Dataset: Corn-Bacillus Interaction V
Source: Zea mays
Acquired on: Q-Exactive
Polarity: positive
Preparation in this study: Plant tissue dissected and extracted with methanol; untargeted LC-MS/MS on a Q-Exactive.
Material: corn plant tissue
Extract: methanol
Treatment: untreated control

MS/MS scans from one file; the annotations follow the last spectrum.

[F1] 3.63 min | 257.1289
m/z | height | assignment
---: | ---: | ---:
184.1122 | 8 | C13H14N+ loss of C2H3NO2
187.0865 | 4 | C11H11N2O+ loss of C4H6O
197.0838 | 7 | C13H11NO+•
200.0942 | 10 | C12H12N2O+•
201.1013 | 5 | 
201.1388 | 10 | C13H17N2+ loss of C2O2
212.1073 | 20 | C14H14NO+ loss of CH3NO
213.0664 | 5 | C12H9N2O2+ loss of C3H8
213.1107 | 4 | 
214.1066 | 6 | 
227.0820 | 5 | C13H11N2O2+ loss of C2H6
228.0891 | 30 | C13H12N2O2+•
229.0979 | 33 | C13H13N2O2+ loss of C2H4
229.1336 | 65 | C14H17N2O+ loss of CO
230.0996 | 5 | 
230.1369 | 13 | 
239.1182 | 4 | C15H15N2O+ loss of H2O
240.1018 | 6 | C15H14NO2+ loss of NH3
241.0973 | 7 | C14H13N2O2+ loss of CH4
242.1051 | 41 | C14H14N2O2+•
243.1084 | 8 | 
257.1285 | 100 | C15H17N2O2+ precursor
[F2] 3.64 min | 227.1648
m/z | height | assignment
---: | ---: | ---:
81.0701 | 15 | C6H9+ loss of C7H14O3
83.0857 | 11 | C6H11+ loss of C7H12O3
84.9599 | 11 | 
85.0650 | 7 | C5H9O+ loss of C8H14O2
90.9770 | 9 | 
93.0700 | 13 | C7H9+ loss of C6H14O3
95.0856 | 9 | C7H11+ loss of C6H12O3
97.0649 | 76 | C6H9O+ loss of C7H14O2
97.1013 | 27 | C7H13+ loss of C6H10O3
107.0857 | 15 | C8H11+ loss of C5H12O3
109.1013 | 23 | C8H13+ loss of C5H10O3
125.0962 | 27 | C8H13O+ loss of C5H10O2
135.0805 | 7 | 
135.1168 | 10 | C10H15+ loss of C3H8O3
149.1327 | 9 | C11H17+ loss of C2H6O3
159.1169 | 8 | C12H15+ loss of CH8O3
162.0096 | 9 | 
163.9428 | 8 | 
177.1282 | 11 | C12H17O+ loss of CH6O2
195.1382 | 44 | C12H19O2+ loss of CH4O
196.1419 | 8 | 
227.1644 | 100 | C13H23O3+ precursor
[F3] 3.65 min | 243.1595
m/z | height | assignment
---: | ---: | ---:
79.0545 | 12 | C6H7+ loss of C7H16O4
81.0338 | 79 | C5H5O+ loss of C8H18O3
81.0702 | 17 | C6H9+ loss of C7H14O4
83.0494 | 15 | C5H7O+ loss of C8H16O3
83.0857 | 40 | C6H11+ loss of C7H12O4
85.0286 | 9 | C4H5O2+ loss of C9H18O2
91.0543 | 18 | C7H7+ loss of C6H16O4
93.0700 | 10 | C7H9+ loss of C6H14O4
95.0493 | 34 | C6H7O+ loss of C7H16O3
105.0701 | 16 | C8H9+ loss of C5H14O4
111.0806 | 18 | C7H11O+ loss of C6H12O3
119.0857 | 20 | C9H11+ loss of C4H12O4
121.1013 | 11 | 
123.0805 | 12 | C8H11O+ loss of C5H12O3
131.0858 | 12 | C10H11+ loss of C3H12O4
133.1013 | 15 | C10H13+ loss of C3H10O4
147.1170 | 24 | C11H15+ loss of C2H8O4
157.1014 | 22 | C12H13+ loss of CH10O4
175.1120 | 32 | C12H15O+ loss of CH8O3
193.1225 | 100 | C12H17O2+ loss of CH6O2
194.1260 | 16 | 
211.1332 | 46 | C12H19O3+ loss of CH4O
[F4] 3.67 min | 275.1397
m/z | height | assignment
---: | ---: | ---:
81.0707 | 15 | C6H9+ loss of C9H10N2O3
84.9606 | 14 | 
91.0550 | 15 | C7H7+ loss of C8H12N2O3
105.0699 | 30 | C8H9+ loss of C7H10N2O3
107.0865 | 7 | C8H11+ loss of C7H8N2O3
119.0857 | 27 | C9H11+ loss of C6H8N2O3
131.0861 | 10 | C10H11+ loss of C5H8N2O3
133.1014 | 28 | C10H13+ loss of C5H6N2O3
136.0773 | 13 | 
140.0707 | 82 | C7H10NO2+ loss of C8H9NO
145.1029 | 13 | 
147.1185 | 20 | 
161.1338 | 12 | 
202.0883 | 8 | 
210.9538 | 16 | 
225.1143 | 8 | 
228.9635 | 7 | 
229.1372 | 21 | 
230.1209 | 30 | 
258.1122 | 100 | C15H16NO3+ loss of NH3
259.1208 | 21 | C15H17NO3+•
275.1430 | 18 | 
[F5] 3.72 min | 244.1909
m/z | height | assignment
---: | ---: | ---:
81.0701 | 9 | C6H9+ loss of C7H17NO3
83.0857 | 9 | C6H11+ loss of C7H15NO3
93.0699 | 4 | 
95.0855 | 7 | C7H11+ loss of C6H15NO3
97.1013 | 6 | C7H13+ loss of C6H13NO3
107.0856 | 7 | C8H11+ loss of C5H15NO3
109.1012 | 2 | 
111.0806 | 3 | 
121.1013 | 5 | 
124.1123 | 2 | 
163.1483 | 15 | C12H19+ loss of CH7NO3
164.1519 | 3 | 
173.1325 | 5 | C13H17+ loss of H9NO3
180.1748 | 27 | C12H22N+ loss of CH2O2 + H2O
181.0150 | 4 | 
181.1612 | 7 | 
181.1805 | 5 | 
190.0205 | 6 | 
198.1853 | 4 | C12H24NO+ loss of CH2O2
208.1696 | 5 | C13H22NO+ loss of 2 H2O
226.1804 | 100 | C13H24NO2+ loss of H2O
227.1839 | 18 | 
[F6] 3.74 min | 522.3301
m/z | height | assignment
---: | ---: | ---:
81.0701 | 33 | C6H9+
93.0701 | 27 | C7H9+
95.0857 | 28 | C7H11+
97.1012 | 29 | C7H13+
105.0700 | 26 | C8H9+
107.0856 | 74 | C8H11+
119.0855 | 24 | C9H11+
121.0650 | 48 | C8H9O+
125.0960 | 55 | C8H13O+
133.1012 | 30 | C10H13+
145.1014 | 25 | C11H13+
147.1168 | 28 | C11H15+
149.0963 | 24 | C10H13O+
173.1195 | 26 | C12H15N+•
203.1276 | 55 | C10H19O4+
227.1645 | 36 | C13H23O3+
257.1900 | 29 | C18H25O+
275.2003 | 100 | C18H27O2+
276.2030 | 25 | 
289.2169 | 34 | 
307.2263 | 24 | 
313.1189 | 29 | 
[F7] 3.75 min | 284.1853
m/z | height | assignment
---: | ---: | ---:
81.0337 | 67 | C5H5O+
81.0708 | 24 | C6H9+
83.0862 | 21 | C6H11+
91.0550 | 8 | C7H7+ loss of C8H19NO4
95.0501 | 20 | C6H7O+ loss of C9H19NO3
95.0862 | 19 | C7H11+ loss of C8H15NO4
107.0865 | 9 | C8H11+ loss of C7H15NO4
121.1021 | 11 | 
123.1175 | 8 | C9H15+ loss of C6H11NO4
147.1179 | 9 | C11H15+ loss of C4H11NO4
193.1225 | 43 | C12H17O2+ loss of C3H9NO2
197.0145 | 8 | 
211.1353 | 8 | 
244.1341 | 8 | 
252.1592 | 79 | C14H22NO3+ loss of CH4O
253.1675 | 7 | 
257.0474 | 21 | 
266.1490 | 10 | 
266.1747 | 86 | C15H24NO3+ loss of H2O
267.1583 | 9 | C15H23O4+ loss of NH3
267.1828 | 12 | C15H25NO3+•
284.1845 | 100 | C15H26NO4+ precursor
[F8] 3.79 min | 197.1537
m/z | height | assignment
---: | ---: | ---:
81.0701 | 49 | C6H9+ loss of C6H12O2
83.0858 | 19 | C6H11+ loss of C6H10O2
85.0650 | 10 | C5H9O+ loss of C7H12O
91.0543 | 10 | C7H7+ loss of C5H14O2
93.0700 | 14 | C7H9+ loss of C5H12O2
95.0857 | 71 | C7H11+ loss of C5H10O2
97.0650 | 17 | C6H9O+ loss of C6H12O
97.1013 | 11 | C7H13+ loss of C5H8O2
105.0700 | 21 | C8H9+ loss of C4H12O2
107.0857 | 10 | C8H11+ loss of C4H10O2
119.0857 | 38 | C9H11+ loss of C3H10O2
121.1013 | 15 | 
123.0806 | 10 | C8H11O+ loss of C4H10O
133.1013 | 28 | C10H13+ loss of C2H8O2
135.1170 | 25 | C10H15+ loss of C2H6O2
137.1326 | 28 | C10H17+ loss of C2H4O2
140.0707 | 10 | 
161.1327 | 100 | C12H17+ loss of 2 H2O
162.1361 | 17 | 
179.1432 | 57 | C12H19O+ loss of H2O
180.1466 | 11 | 
197.1537 | 13 | C12H21O2+ precursor
[F9] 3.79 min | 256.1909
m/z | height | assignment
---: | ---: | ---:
83.0858 | 6 | C6H11+ loss of C8H15NO3
85.0650 | 5 | C5H9O+ loss of C9H17NO2
93.0700 | 3 | 
109.1014 | 4 | 
121.1013 | 3 | 
122.0602 | 14 | C7H8NO+ loss of C7H18O2
136.0760 | 4 | 
140.0706 | 11 | C7H10NO2+ loss of C7H16O
169.1226 | 5 | C10H17O2+ loss of C4H9NO
178.1593 | 19 | C12H20N+ loss of C2H6O3
179.1629 | 3 | 
193.1226 | 3 | 
196.1698 | 4 | 
206.1543 | 11 | C13H20NO+ loss of CH6O2
210.1856 | 17 | C13H24NO+ loss of CH2O2
229.0985 | 3 | 
229.1339 | 6 | 
232.9285 | 3 | 
238.1472 | 3 | 
238.1580 | 5 | 
238.1805 | 100 | C14H24NO2+ loss of H2O
239.1839 | 21 | 
[F10] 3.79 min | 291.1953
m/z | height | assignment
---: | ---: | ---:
79.0546 | 22 | C6H7+
81.0702 | 51 | C6H9+
83.0857 | 16 | C6H11+
93.0700 | 25 | C7H9+ loss of C11H18O3
95.0493 | 20 | C6H7O+ loss of C12H20O2
95.0857 | 18 | C7H11+ loss of C11H16O3
105.0700 | 40 | C8H9+ loss of C10H18O3
107.0857 | 24 | C8H11+ loss of C10H16O3
117.0700 | 15 | C9H9+ loss of C9H18O3
119.0857 | 36 | C9H11+ loss of C9H16O3
121.1015 | 17 | 
131.0858 | 21 | C10H11+ loss of C8H16O3
133.1014 | 16 | C10H13+ loss of C8H14O3
135.0806 | 16 | C9H11O+ loss of C9H16O2
145.1017 | 25 | C11H13+ loss of C7H14O3
147.0806 | 21 | C10H11O+ loss of C8H16O2
149.0965 | 21 | C10H13O+ loss of C8H14O2
166.0502 | 22 | 
193.1226 | 47 | C12H17O2+ loss of C6H10O
225.1492 | 37 | C13H21O3+ loss of C5H6
273.1848 | 45 | C18H25O2+ loss of H2O
291.1949 | 100 | C18H27O3+ precursor
[F11] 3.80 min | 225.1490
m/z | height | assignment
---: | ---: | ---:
79.0545 | 16 | C6H7+ loss of C7H14O3
81.0338 | 100 | C5H5O+ loss of C8H16O2
81.0702 | 18 | C6H9+ loss of C7H12O3
83.0494 | 21 | C5H7O+ loss of C8H14O2
83.0858 | 46 | C6H11+ loss of C7H10O3
84.9599 | 21 | 
91.0544 | 17 | C7H7+ loss of C6H14O3
93.0701 | 13 | C7H9+ loss of C6H12O3
95.0493 | 42 | C6H7O+ loss of C7H14O2
105.0701 | 17 | C8H9+ loss of C5H12O3
111.0806 | 19 | C7H11O+ loss of C6H10O2
119.0857 | 17 | C9H11+ loss of C4H10O3
131.0857 | 15 | C10H11+ loss of C3H10O3
133.1014 | 12 | C10H13+ loss of C3H8O3
143.9971 | 13 | 
147.1171 | 19 | C11H15+ loss of C2H6O3
149.0963 | 13 | C10H13O+ loss of C3H8O2
157.1015 | 24 | C12H13+ loss of CH8O3
162.0076 | 34 | 
175.1121 | 28 | C12H15O+ loss of CH6O2
193.1226 | 76 | C12H17O2+ loss of CH4O
194.1260 | 13 | 
[F12] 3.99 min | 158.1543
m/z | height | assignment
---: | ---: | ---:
90.9479 | 1 | 
90.9768 | 1 | 
97.0077 | 1 | 
102.0914 | 38 | C5H12NO+ loss of C4H8
103.0948 | 2 | 
106.9921 | 1 | 
112.0758 | 1 | 
113.9637 | 1 | 
116.1072 | 1 | 
117.9600 | 1 | 
125.0026 | 1 | 
128.9507 | 1 | 
131.9742 | 1 | 
135.9457 | 1 | 
146.9615 | 1 | 
153.9562 | 1 | 
158.1541 | 100 | C9H20NO+ precursor
[F13] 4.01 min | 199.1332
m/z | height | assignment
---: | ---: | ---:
81.0701 | 4 | 
83.0494 | 5 | C5H7O+ loss of C6H12O2
85.0650 | 5 | C5H9O+ loss of C6H10O2
93.0700 | 9 | C7H9+ loss of C4H10O3
95.0856 | 10 | C7H11+ loss of C4H8O3
107.0856 | 15 | C8H11+ loss of C3H8O3
111.0442 | 100 | C6H7O2+ loss of C5H12O
112.0475 | 7 | 
125.0598 | 21 | C7H9O2+ loss of C4H10O
127.0754 | 4 | 
128.9507 | 8 | 
135.0806 | 14 | C9H11O+ loss of C2H8O2
135.1169 | 25 | C10H15+ loss of CH2O2 + H2O
139.0756 | 4 | C8H11O2+ loss of C3H8O
145.1013 | 21 | C11H13+ loss of 3 H2O
146.9614 | 6 | 
153.1275 | 6 | C10H17O+ loss of CH2O2
158.1541 | 14 | 
158.9616 | 4 | 
163.1119 | 28 | C11H15O+ loss of 2 H2O
181.1224 | 40 | C11H17O2+ loss of H2O
182.1260 | 6 | 
[F14] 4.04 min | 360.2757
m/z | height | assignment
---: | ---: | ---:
79.0545 | 44 | C6H7+
81.0701 | 54 | C6H9+
93.0700 | 70 | C7H9+
95.0855 | 43 | C7H11+
97.1013 | 30 | C7H13+
105.0699 | 27 | C8H9+
107.0856 | 66 | C8H11+
109.1014 | 38 | C8H13+
121.1012 | 71 | 
125.0963 | 42 | C8H13O+
133.1012 | 34 | C10H13+
135.1168 | 31 | C10H15+
149.1326 | 24 | C11H17+
153.1275 | 30 | C10H17O+
155.1067 | 33 | C9H15O2+
159.1169 | 34 | C12H15+
173.1176 | 90 | C9H17O3+ loss of C10H21NO2
189.1125 | 36 | C9H17O4+ loss of C10H21NO
195.1378 | 35 | C12H19O2+ loss of C7H19NO3
227.1644 | 70 | C13H23O3+ loss of C6H15NO2
275.2003 | 100 | C18H27O2+ loss of CH11NO3
276.2035 | 25 | 
[F15] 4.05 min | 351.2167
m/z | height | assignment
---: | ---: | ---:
81.0702 | 17 | C6H9+
93.0701 | 13 | C7H9+
105.0699 | 13 | C8H9+
107.0854 | 11 | C8H11+
111.0443 | 15 | C6H7O2+
119.0857 | 12 | C9H11+
121.1013 | 15 | 
133.1012 | 14 | C10H13+
135.1169 | 14 | C10H15+
137.0598 | 100 | C8H9O2+
138.0632 | 11 | 
147.1169 | 15 | C11H15+
161.0984 | 10 | 
161.1326 | 11 | C12H17+ loss of C8H14O5
203.1829 | 10 | 
230.1403 | 15 | 
231.1747 | 15 | C16H23O+ loss of C4H8O4
249.1852 | 12 | C16H25O2+ loss of C4H6O3
259.2054 | 20 | C18H27O+ loss of C2H4O4
277.1796 | 40 | C17H25O3+ loss of C3H6O2
295.1894 | 15 | C17H27O4+ loss of C3H4O
351.2207 | 24 | C20H31O5+ precursor
[F16] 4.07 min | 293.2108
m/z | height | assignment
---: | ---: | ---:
79.0545 | 15 | C6H7+
81.0701 | 22 | C6H9+
91.0543 | 14 | C7H7+
93.0699 | 16 | C7H9+
95.0856 | 17 | C7H11+ loss of C11H18O3
97.0649 | 16 | C6H9O+ loss of C12H20O2
97.1012 | 14 | C7H13+ loss of C11H16O3
105.0700 | 20 | C8H9+ loss of C10H20O3
107.0856 | 55 | C8H11+ loss of C10H18O3
119.0856 | 17 | C9H11+ loss of C9H18O3
121.1012 | 14 | 
125.0963 | 14 | C8H13O+ loss of C10H16O2
133.1012 | 21 | C10H13+ loss of C8H16O3
135.1169 | 10 | C10H15+ loss of C8H14O3
145.1013 | 14 | C11H13+ loss of C7H16O3
147.1169 | 17 | C11H15+ loss of C7H14O3
149.0962 | 18 | C10H13O+ loss of C8H16O2
159.1191 | 13 | 
257.1904 | 12 | C18H25O+ loss of 2 H2O
275.2003 | 100 | C18H27O2+ loss of H2O
276.2037 | 27 | 
293.2105 | 16 | C18H29O3+ precursor
[F17] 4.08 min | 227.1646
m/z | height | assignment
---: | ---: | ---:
79.0545 | 18 | C6H7+ loss of C7H16O3
81.0701 | 90 | C6H9+ loss of C7H14O3
83.0857 | 34 | C6H11+ loss of C7H12O3
90.9768 | 13 | 
93.0700 | 40 | C7H9+ loss of C6H14O3
95.0856 | 100 | C7H11+ loss of C6H12O3
97.0660 | 13 | 
97.1013 | 19 | C7H13+ loss of C6H10O3
105.0700 | 13 | C8H9+ loss of C5H14O3
107.0856 | 19 | C8H11+ loss of C5H12O3
109.1013 | 55 | C8H13+ loss of C5H10O3
111.0818 | 14 | 
119.0856 | 19 | C9H11+ loss of C4H12O3
121.1026 | 12 | 
133.1013 | 32 | C10H13+ loss of C3H10O3
135.1169 | 40 | C10H15+ loss of C3H8O3
147.1170 | 13 | C11H15+ loss of C2H8O3
149.1326 | 25 | C11H17+ loss of C2H6O3
159.1171 | 26 | C12H15+ loss of CH8O3
175.1483 | 54 | 
177.1276 | 14 | C12H17O+ loss of CH6O2
193.1589 | 21 | 
[F18] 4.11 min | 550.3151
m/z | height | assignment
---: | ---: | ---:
86.0966 | 11 | C5H12N+
104.1070 | 4 | 
124.9999 | 5 | C2H6O4P+
147.0441 | 4 | C9H7O2+
184.0735 | 100 | C5H15NO4P+
185.0771 | 6 | 
550.3124 | 3 | C26H49NO9P+ precursor
[F19] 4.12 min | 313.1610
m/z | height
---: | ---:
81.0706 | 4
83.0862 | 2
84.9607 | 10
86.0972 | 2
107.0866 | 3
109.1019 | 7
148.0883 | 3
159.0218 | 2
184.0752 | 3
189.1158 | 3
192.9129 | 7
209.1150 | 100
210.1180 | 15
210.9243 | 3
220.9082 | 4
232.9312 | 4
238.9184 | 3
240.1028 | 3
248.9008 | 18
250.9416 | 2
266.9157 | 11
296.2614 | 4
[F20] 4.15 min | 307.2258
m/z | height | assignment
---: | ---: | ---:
79.0545 | 15 | C6H7+
81.0703 | 25 | C6H9+
91.0543 | 17 | C7H7+
93.0700 | 24 | C7H9+
95.0856 | 22 | C7H11+
105.0701 | 30 | C8H9+
107.0856 | 21 | C8H11+
109.1013 | 20 | C8H13+ loss of C11H18O3
119.0856 | 36 | C9H11+ loss of C10H20O3
121.1013 | 19 | 
125.0969 | 15 | C8H13O+ loss of C11H18O2
131.0857 | 17 | C10H11+ loss of C9H20O3
133.1013 | 35 | C10H13+ loss of C9H18O3
137.0963 | 18 | C9H13O+ loss of C10H18O2
145.1012 | 20 | C11H13+ loss of C8H18O3
147.1171 | 32 | C11H15+ loss of C8H16O3
151.1120 | 17 | C10H15O+ loss of C9H16O2
163.1120 | 16 | C11H15O+ loss of C8H16O2
275.2003 | 82 | C18H27O2+ loss of CH4O
276.2047 | 21 | 
291.1954 | 18 | 
307.2261 | 100 | C19H31O3+ precursor
[F21] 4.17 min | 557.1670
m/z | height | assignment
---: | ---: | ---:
81.0344 | 1 | 
99.0451 | 2 | 
109.0285 | 4 | 
117.0348 | 3 | 
117.0923 | 2 | 
127.0405 | 2 | 
145.0285 | 24 | C9H5O2+
146.0338 | 2 | 
169.0497 | 16 | C8H9O4+
170.0554 | 2 | 
177.0548 | 100 | C10H9O3+
178.0582 | 11 | 
285.0801 | 3 | 
303.0921 | 3 | 
345.1025 | 2 | 
447.3557 | 2 | 
471.2384 | 2 | 
[F22] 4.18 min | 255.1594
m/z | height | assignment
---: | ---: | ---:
95.0855 | 4 | C7H11+ loss of C7H12O4
107.0855 | 3 | 
109.1013 | 16 | C8H13+ loss of C6H10O4
111.0805 | 3 | 
125.0962 | 4 | C8H13O+ loss of C6H10O3
135.0805 | 3 | 
137.0963 | 6 | C9H13O+ loss of C5H10O3
139.0755 | 12 | C8H11O2+ loss of C6H12O2
149.1327 | 11 | C11H17+ loss of C3H6O4
151.1119 | 2 | 
151.1483 | 11 | C11H19+ loss of C3H4O4
152.1517 | 2 | 
153.0913 | 2 | 
167.1433 | 8 | C11H19O+ loss of C3H4O3
175.1485 | 2 | 
191.1432 | 4 | 
193.1589 | 3 | 
195.1381 | 100 | C12H19O2+ loss of C2H4O2
196.1414 | 17 | 
199.0966 | 2 | 
232.9280 | 2 | 
255.1590 | 10 | C14H23O4+ precursor
[F23] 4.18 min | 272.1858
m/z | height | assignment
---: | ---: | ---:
84.9596 | 2 | 
95.0855 | 2 | 
109.1012 | 7 | C8H13+ loss of C6H13NO4
125.0961 | 2 | 
135.0807 | 2 | 
137.0960 | 3 | 
139.0753 | 6 | C8H11O2+ loss of C6H15NO2
149.1326 | 4 | C11H17+ loss of C3H9NO4
151.1115 | 1 | 
151.1482 | 4 | C11H19+ loss of C3H7NO4
153.0914 | 1 | 
167.1429 | 4 | 
175.1484 | 1 | 
191.1430 | 3 | 
193.1592 | 2 | 
195.1380 | 100 | C12H19O2+ loss of C2H7NO2
196.1414 | 17 | 
199.0966 | 1 | 
232.9279 | 2 | 
250.9387 | 2 | 
255.1590 | 56 | C14H23O4+ loss of NH3
256.1624 | 12 | 
[F24] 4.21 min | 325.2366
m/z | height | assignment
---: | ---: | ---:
81.0702 | 46 | C6H9+
83.0859 | 22 | C6H11+
91.0543 | 22 | C7H7+
93.0701 | 36 | C7H9+
95.0857 | 50 | C7H11+
97.0651 | 22 | C6H9O+
105.0699 | 35 | C8H9+
107.0856 | 36 | C8H11+
109.1013 | 41 | C8H13+
119.0855 | 38 | C9H11+
121.1011 | 34 | 
123.0807 | 21 | C8H11O+
125.0963 | 25 | C8H13O+
133.1013 | 46 | C10H13+ loss of C9H20O4
145.1018 | 29 | C11H13+ loss of C8H20O4
147.1170 | 25 | C11H15+ loss of C8H18O4
149.0964 | 20 | C10H13O+ loss of C9H20O3
159.1171 | 25 | C12H15+ loss of C7H18O4
257.1907 | 23 | C18H25O+ loss of CH8O3
275.2004 | 100 | C18H27O2+ loss of CH6O2
276.2047 | 31 | 
286.1054 | 27 | 
[F25] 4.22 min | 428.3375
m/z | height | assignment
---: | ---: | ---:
81.0702 | 5 | C6H9+
88.1123 | 7 | C5H14N+
105.0701 | 9 | C8H9+
184.1338 | 5 | C10H18NO2+
192.1386 | 9 | C12H18NO+
198.1519 | 6 | 
198.1854 | 8 | C12H24NO+
200.2013 | 7 | C12H26NO+
254.2115 | 47 | C15H28NO2+ loss of C9H18O3
255.2149 | 10 | 
256.2269 | 5 | C15H30NO2+ loss of C9H16O3
272.2219 | 100 | C15H30NO3+ loss of C9H16O2
273.2253 | 18 | 
286.2372 | 27 | C16H32NO3+ loss of C8H14O2
287.2403 | 6 | 
291.1945 | 11 | 
296.2214 | 6 | C17H30NO3+ loss of C7H16O2
350.3062 | 8 | C22H40NO2+ loss of C2H6O3
378.3011 | 6 | C23H40NO3+ loss of CH6O2
410.3268 | 45 | C24H44NO4+ loss of H2O
411.3299 | 15 | 
428.3377 | 14 | C24H46NO5+ precursor

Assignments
F1 (257.1289): Composition C15H17N2O2+; not identified further. (p = 1.00)
F2 (227.1648): Composition C13H23O3+; not identified further. Class: Fatty Acyls.
F3 (243.1595): C13H23O4+; most likely C13H22O4 as [M+H]+. No structure assigned. (p = 0.96)
F4 (275.1397): Composition C15H19N2O3+; not identified further.
F5 (244.1909): C13H26NO3+; most likely C13H25NO3 as [M+H]+. No structure assigned. Class: Fatty Acyls.
Possible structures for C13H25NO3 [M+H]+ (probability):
- 13-amino-13-oxotridecanoic acid, NC(=O)CCCCCCCCCCCC(=O)O (in silico): 21%
- other: 79%
F6 (522.3301): Composition C25H48NO10+; not identified further.
F7 (284.1853): Composition C15H26NO4+; not identified further.
F8 (197.1537): Level 3: related to the [M+H-H2O]+ ion of 3-hydroxylauric acid, CCCCCCCCCC(O)CC(=O)O, with -H2 (-2.0157 Da). That gives C12H21O2+. The formula is firmer than the structure.
F9 (256.1909): C14H26NO3+; most likely C14H25NO3 as [M+H]+. No structure assigned.
F10 (291.1953): Composition C18H27O3+; not identified further.
F11 (225.1490): C13H21O3+; most likely C13H20O3 as [M+H]+. No structure assigned.
Possible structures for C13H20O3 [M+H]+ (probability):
- methyl 8-(furan-2-yl)octanoate, COC(=O)CCCCCCCc1ccco1: 35%
- other: 65%
F12 (158.1543): C9H20NO+; most likely C9H19NO as [M+H]+. No structure assigned.
F13 (199.1332): Composition C11H19O3+; not identified further.
F14 (360.2757): C19H38NO5+; most likely C19H34O5 as [M+NH4]+. No structure assigned. (p = 0.92)
F15 (351.2167): Composition C20H31O5+; not identified further.
F16 (293.2108): Composition C18H29O3+; not identified further. (p = 0.99)
F17 (227.1646): Composition C13H23O3+; not identified further.
F18 (550.3151): Composition C26H49NO9P+; not identified further. Class: Glycerophospholipids.
F19 (313.1610): No annotation.
F20 (307.2258): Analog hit: FA 18:2;O3 | [M+H-2H2O]+ | delta +14.0157 | +CH2. Ion formula C19H31O3+. Likely change: one more CH2 (methylated form or homolog). The link is tentative.
F21 (557.1670): Composition C28H29O12+; not identified further. Class: Cinnamic acids and derivatives.
F22 (255.1594): C14H23O4+; most likely C14H22O4 as [M+H]+. No structure assigned. (p = 0.90)
F23 (272.1858): Composition C14H26NO4+; not identified further.
F24 (325.2366): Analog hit: FA 18:2;O3 | [M+H-H2O]+ | delta +14.0157 | +CH2. That gives C19H33O4+. Reads as one more CH2 (methylated form or homolog). The scaffold is a hypothesis.
F25 (428.3375): Tentative composition C24H46NO5+.
